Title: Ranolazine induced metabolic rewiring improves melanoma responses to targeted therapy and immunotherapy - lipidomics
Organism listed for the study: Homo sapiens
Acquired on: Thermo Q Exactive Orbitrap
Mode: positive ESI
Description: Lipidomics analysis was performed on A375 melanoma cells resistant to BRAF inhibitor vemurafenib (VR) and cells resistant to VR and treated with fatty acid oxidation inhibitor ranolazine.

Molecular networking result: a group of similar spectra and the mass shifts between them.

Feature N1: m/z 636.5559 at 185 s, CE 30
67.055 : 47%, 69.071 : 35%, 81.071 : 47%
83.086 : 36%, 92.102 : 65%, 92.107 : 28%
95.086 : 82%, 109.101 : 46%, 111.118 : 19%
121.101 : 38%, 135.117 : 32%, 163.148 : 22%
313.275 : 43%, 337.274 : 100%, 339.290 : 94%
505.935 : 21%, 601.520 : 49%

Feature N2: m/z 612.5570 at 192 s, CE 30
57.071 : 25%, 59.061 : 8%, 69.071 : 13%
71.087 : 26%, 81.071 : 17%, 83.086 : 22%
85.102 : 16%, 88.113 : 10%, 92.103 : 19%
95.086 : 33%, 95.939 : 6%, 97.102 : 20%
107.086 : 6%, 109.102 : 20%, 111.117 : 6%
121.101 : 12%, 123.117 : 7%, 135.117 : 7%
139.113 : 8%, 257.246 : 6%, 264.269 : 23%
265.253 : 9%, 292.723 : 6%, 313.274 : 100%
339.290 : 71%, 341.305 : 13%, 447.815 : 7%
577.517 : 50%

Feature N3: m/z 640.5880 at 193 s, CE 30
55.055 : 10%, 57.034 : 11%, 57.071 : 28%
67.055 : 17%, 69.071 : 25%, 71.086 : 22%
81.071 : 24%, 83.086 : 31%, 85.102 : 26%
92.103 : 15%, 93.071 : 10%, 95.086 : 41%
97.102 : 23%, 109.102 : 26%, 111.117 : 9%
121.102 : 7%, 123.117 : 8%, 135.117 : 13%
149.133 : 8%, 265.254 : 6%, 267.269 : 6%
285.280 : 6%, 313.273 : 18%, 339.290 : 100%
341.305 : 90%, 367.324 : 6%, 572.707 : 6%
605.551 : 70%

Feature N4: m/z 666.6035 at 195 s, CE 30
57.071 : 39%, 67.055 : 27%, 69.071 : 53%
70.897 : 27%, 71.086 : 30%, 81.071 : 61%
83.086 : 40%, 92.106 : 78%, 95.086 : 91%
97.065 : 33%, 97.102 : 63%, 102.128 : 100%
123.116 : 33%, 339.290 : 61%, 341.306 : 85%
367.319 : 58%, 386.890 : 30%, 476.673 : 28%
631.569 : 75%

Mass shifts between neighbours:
N2 to N3: +28.031, +C2H4
N1 to N3: +4.032, +H4
N3 to N4: +26.015, +C2H2

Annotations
N3: diacylglycerol; DG 18:0_18:1; C39H74O5; [M+NH4]+.
N2: Fragments: 339.290 C21H39O3+, 313.274 C19H37O3+, 95.086 C7H11+. Composition C37H74NO5+; not identified further. Likely class: Glycerolipids. Estimated probability 1.00.
N1: Main product ions: 339.290 C21H39O3+, 95.086 C7H11+. Lipid: DG 36:3 (C39H70O5, [M+NH4]+).
N4: Composition C41H80NO5+; not identified further. Likely class: Glycerolipids.
